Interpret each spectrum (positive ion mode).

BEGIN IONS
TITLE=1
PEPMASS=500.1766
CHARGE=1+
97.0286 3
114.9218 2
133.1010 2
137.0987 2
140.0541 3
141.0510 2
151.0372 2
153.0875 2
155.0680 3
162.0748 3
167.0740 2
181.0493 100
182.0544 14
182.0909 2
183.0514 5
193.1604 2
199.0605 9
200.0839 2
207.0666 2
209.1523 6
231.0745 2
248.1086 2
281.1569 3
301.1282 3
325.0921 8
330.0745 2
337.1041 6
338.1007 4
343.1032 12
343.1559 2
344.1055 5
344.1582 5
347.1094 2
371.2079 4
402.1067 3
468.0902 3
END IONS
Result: Ion C22H30NO12+, likely [M+NH4]+ of C22H26O12; structure open. Class: Tannins. Confidence 0.94. RT 3.0 min.
Chance of each structure for C22H26O12 [M+NH4]+: 0.23 4-Hydroxy-2-methoxyphenol 1-O-(6-O-syringoyl)glucoside, COc1cc(O)ccc1OC1OC(COC(=O)c2cc(OC)c(O)c(OC)c2)C(O)C(O)C1O | 0.12 COc1cc(OC2OC(COC(=O)c3cc(OC)c(O)c(OC)c3)C(O)C(O)C2O)ccc1O | 0.65 none of these
Assigned peaks: 181.0493 C9H9O4+ | 199.0605 C9H11O5+ | 209.1523 C13H21O2+ | 325.0921 C15H17O8+ | 337.1041 C20H17O5+

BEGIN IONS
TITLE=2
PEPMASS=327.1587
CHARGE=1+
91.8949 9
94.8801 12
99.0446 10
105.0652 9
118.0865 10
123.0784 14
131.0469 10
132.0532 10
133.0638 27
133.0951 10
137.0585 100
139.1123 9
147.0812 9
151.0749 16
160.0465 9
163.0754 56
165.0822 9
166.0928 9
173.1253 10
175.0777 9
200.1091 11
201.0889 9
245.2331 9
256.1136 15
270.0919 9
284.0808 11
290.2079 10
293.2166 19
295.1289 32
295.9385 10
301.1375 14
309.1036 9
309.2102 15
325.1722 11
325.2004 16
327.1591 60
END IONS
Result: The ion is C20H23O4+. Possibly formed in the source. Confidence 1.00. RT 3.0 min.
Assigned peaks: 99.0446 C5H7O2+ | 133.0638 C9H9O+ | 137.0585 C8H9O2+ | 151.0749 C9H11O2+ | 163.0754 C10H11O2+ | 327.1591 precursor

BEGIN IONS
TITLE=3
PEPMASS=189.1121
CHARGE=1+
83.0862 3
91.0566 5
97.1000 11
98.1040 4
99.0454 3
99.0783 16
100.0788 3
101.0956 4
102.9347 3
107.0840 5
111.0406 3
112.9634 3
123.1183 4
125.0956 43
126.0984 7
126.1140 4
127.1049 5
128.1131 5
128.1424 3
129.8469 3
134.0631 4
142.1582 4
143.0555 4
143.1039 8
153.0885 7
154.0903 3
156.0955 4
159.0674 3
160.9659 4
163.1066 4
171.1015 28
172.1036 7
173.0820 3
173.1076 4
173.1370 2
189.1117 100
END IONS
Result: The ion is C9H17O4+. Confidence 1.00. RT 3.2 min.
Assigned peaks: 97.1000 C7H13+ (C2H4O4 lost) | 101.0956 C6H13O+ (C3H4O3 lost) | 125.0956 C8H13O+ (CH2O2 + H2O lost) | 171.1015 C9H15O3+ (H2O lost) | 189.1117 precursor

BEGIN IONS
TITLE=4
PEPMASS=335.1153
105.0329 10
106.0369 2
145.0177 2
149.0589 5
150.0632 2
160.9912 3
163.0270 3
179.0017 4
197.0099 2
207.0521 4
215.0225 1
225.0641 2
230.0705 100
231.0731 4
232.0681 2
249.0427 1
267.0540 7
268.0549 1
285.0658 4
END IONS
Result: No annotation. RT 3.3 min.

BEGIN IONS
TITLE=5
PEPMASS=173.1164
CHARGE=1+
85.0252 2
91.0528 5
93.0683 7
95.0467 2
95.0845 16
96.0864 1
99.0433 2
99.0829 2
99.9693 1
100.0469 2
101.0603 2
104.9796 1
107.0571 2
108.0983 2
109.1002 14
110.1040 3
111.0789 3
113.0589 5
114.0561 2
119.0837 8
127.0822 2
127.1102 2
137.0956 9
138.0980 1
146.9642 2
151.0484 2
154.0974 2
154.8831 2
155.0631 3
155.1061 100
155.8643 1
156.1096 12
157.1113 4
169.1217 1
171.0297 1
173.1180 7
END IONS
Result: Ion C9H17O3+, likely [M+H]+ of C9H16O3; structure open. Confidence 0.96. RT 3.8 min.
Chance of each structure for C9H16O3 [M+H]+: 0.20 4-oxononanoic acid, CCCCCC(=O)CCC(=O)O | 0.06 6-(2-hydroxybutyl)oxan-2-one, CCC(O)CC1CCCC(=O)O1 | 0.74 none of these
Assigned peaks: 91.0528 C7H7+ (C2H10O3 lost) | 95.0845 C7H11+ (C2H6O3 lost) | 109.1002 C8H13+ (CH2O2 + H2O lost) | 113.0589 C6H9O2+ (C3H8O lost) | 137.0956 C9H13O+ (2 H2O lost) | 155.1061 C9H15O2+ (H2O lost) | 173.1180 precursor

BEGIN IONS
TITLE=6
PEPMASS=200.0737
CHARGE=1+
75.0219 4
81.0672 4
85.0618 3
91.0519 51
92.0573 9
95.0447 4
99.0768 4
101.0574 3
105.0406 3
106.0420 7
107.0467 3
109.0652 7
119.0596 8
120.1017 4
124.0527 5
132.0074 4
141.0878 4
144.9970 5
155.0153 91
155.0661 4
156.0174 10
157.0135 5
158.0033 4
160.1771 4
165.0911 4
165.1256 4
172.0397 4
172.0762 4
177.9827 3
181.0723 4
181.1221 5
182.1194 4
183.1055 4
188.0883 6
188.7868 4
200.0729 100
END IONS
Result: The ion is C9H14NO2S+. Confidence 0.97. RT 3.8 min.
Assigned peaks: 109.0652 C7H9O+ (C2H5NOS lost) | 155.0153 C7H7O2S+ (C2H7N lost) | 200.0729 precursor

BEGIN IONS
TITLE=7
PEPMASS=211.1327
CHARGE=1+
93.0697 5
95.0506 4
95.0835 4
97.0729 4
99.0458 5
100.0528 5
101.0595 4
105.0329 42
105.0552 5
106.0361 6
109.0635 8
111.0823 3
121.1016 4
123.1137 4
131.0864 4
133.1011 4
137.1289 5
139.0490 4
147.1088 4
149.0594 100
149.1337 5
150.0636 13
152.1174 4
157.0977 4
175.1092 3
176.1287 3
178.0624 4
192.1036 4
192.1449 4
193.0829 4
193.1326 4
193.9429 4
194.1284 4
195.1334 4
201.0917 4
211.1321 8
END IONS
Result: The ion is C12H19O3+. Confidence 0.98. RT 4.5 min.
Chance of each structure for C12H18O3 [M+H]+: 0.08 Jasmonic acid, CCC=CCC1C(=O)CCC1CC(=O)O | 0.04 CC(=O)OC1C(=O)C(C)C2CC1C2(C)C | 0.88 none of these
Assigned peaks: 93.0697 C7H9+ | 101.0595 C5H9O2+ | 105.0329 C7H5O+ | 109.0635 C7H9O+ | 121.1016 C9H13+ (C3H6O3 lost) | 133.1011 C10H13+ (C2H6O3 lost) | 149.0594 C9H9O2+ (C3H10O lost) | 211.1321 precursor

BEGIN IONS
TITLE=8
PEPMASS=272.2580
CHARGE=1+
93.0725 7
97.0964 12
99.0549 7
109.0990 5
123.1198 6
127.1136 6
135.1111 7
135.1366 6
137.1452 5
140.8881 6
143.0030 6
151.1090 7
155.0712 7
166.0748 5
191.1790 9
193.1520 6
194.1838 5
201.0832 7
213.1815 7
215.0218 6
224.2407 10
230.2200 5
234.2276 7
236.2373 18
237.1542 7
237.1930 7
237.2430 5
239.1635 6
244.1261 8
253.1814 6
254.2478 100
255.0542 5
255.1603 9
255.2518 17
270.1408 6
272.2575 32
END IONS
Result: The ion is C16H34NO2+. Confidence 0.98. RT 5.0 min.
Assigned peaks: 191.1790 C14H23+ (C2H11NO2 lost) | 236.2373 C16H30N+ (2 H2O lost) | 254.2478 C16H32NO+ (H2O lost) | 272.2575 precursor

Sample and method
Organism: Homo sapiens
Mass spectrometer: maXis
Study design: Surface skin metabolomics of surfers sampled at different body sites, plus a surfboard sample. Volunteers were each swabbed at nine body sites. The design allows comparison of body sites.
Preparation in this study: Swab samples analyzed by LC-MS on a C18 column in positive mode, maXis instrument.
Method: C18 column, positive mode, maXis
Material: skin swab, foot
Data set: Surferbiome London
Tags: surferbiome, american gut
Accession: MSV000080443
